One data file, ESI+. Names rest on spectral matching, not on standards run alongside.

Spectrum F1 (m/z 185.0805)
[95.0135:0.61] "C5H3O2+ (loss of C4H10O2)"
[110.0374:0.50]
[111.0434:0.53] "C6H7O2+ (loss of C3H6O2)"
[121.0373:0.12]
[125.0596:1.00] "C7H9O2+ (loss of C2H4O2)"
[127.0384:0.39] "C6H7O3+ (loss of C3H6O)"
[139.0391:0.74] "C7H7O3+ (loss of C2H6O)"
[153.0529:0.43]
[154.0607:0.16]
[155.0341:0.23] "C7H7O4+ (loss of C2H6)"
Assignment: Likely formula C9H12O4 ([M+H]+, ion C9H13O4+). Confidence 0.98. RT 189 s.
Chance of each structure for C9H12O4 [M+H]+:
0.37 3,4,5-Trimethoxyphenol, COc1cc(O)cc(OC)c1OC
0.06 2,4,5-trimethoxyphenol, COc1cc(OC)c(OC)cc1O
0.06 2,3,5-trimethoxyphenol, COc1cc(O)c(OC)c(OC)c1
0.51 not listed

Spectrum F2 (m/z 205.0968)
[84.9609:0.14]
[115.0544:0.24] "C9H7+ (loss of C2H6N2O2)"
[118.0649:1.00] "C8H8N+ (loss of C3H5NO2)"
[132.0807:0.28] "C9H10N+ (loss of C2H3NO2)"
[142.0645:0.24] "C10H8N+ (loss of CH5NO2)"
[143.0734:0.51] "C10H9N+•"
[144.0795:0.28]
[146.0598:0.77] "C9H8NO+ (loss of C2H5NO)"
[170.0587:0.18]
[188.0684:0.13]
Assignment: C11H12N2O2, seen as [M+H]+. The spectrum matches Tryptophan, NC(Cc1c[nH]c2ccccc12)C(=O)O (MSI level 2). RT 67 s.

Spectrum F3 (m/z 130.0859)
[82.0109:0.03]
[82.0642:0.04]
[84.0813:1.00] "C5H10N+ (loss of CH2O2)"
[85.0841:0.04]
[90.9956:0.04]
[91.9849:0.03]
[92.9926:0.06]
[100.0009:0.18]
[101.9991:0.07]
[102.9696:0.04]
Assignment: Likely formula C6H11NO2 ([M+H]+, ion C6H12NO2+). Confidence 0.92. RT 16 s.

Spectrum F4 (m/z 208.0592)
[84.9589:0.02]
[92.0517:0.03]
[96.0454:0.02]
[116.0496:0.14] "C8H6N+ (loss of C2H4O4)"
[134.0598:0.17] "C8H8NO+ (loss of C2H2O3)"
[144.0435:0.34] "C9H6NO+ (loss of CH2O2 + H2O)"
[145.0462:0.05]
[148.0386:0.05] "C8H6NO2+ (loss of C2H4O2)"
[162.0542:1.00] "C9H8NO2+ (loss of CH2O2)"
[163.0573:0.07]
Assignment: Likely formula C10H9NO4 ([M+H]+, ion C10H10NO4+). Confidence 1.00. RT 125 s.
Chance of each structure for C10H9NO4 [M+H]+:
0.14 2-(7-hydroxy-2-oxo-1,3-dihydroindol-3-yl)acetic acid, O=C(O)CC1C(=O)Nc2c(O)cccc21
0.05 2-(6-hydroxy-2-oxo-1,3-dihydroindol-3-yl)acetic acid, O=C(O)CC1C(=O)Nc2cc(O)ccc21
0.03 2-(5-hydroxy-2-oxo-1,3-dihydroindol-3-yl)acetic acid, O=C(O)CC1C(=O)Nc2ccc(O)cc21 (in silico)
0.78 not listed

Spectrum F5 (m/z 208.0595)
[107.0502:0.04]
[116.0493:0.06] "C8H6N+ (loss of C2H4O4)"
[117.0581:0.03]
[134.0593:0.08] "C8H8NO+ (loss of C2H2O3)"
[144.0441:0.41] "C9H6NO+ (loss of CH2O2 + H2O)"
[145.0479:0.04]
[148.0396:0.11] "C8H6NO2+ (loss of C2H4O2)"
[158.9746:0.03]
[162.0546:1.00] "C9H8NO2+ (loss of CH2O2)"
[163.0597:0.08]
Assignment: Likely formula C10H9NO4 ([M+H]+, ion C10H10NO4+). Confidence 1.00. RT 50 s.
Chance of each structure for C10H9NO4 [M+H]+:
0.14 2-(7-hydroxy-2-oxo-1,3-dihydroindol-3-yl)acetic acid, O=C(O)CC1C(=O)Nc2c(O)cccc21
0.05 2-(6-hydroxy-2-oxo-1,3-dihydroindol-3-yl)acetic acid, O=C(O)CC1C(=O)Nc2cc(O)ccc21
0.03 2-(5-hydroxy-2-oxo-1,3-dihydroindol-3-yl)acetic acid, O=C(O)CC1C(=O)Nc2ccc(O)cc21 (in silico)
0.78 not listed

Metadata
Organism or sample type: Homo sapiens
MS platform: maXis
Study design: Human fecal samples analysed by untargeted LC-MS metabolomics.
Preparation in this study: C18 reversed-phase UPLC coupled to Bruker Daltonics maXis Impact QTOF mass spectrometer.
This injection: method: C18 reversed-phase UPLC, Bruker maXis Impact QTOF; material: feces
Dataset: ONR - Human- QTOF
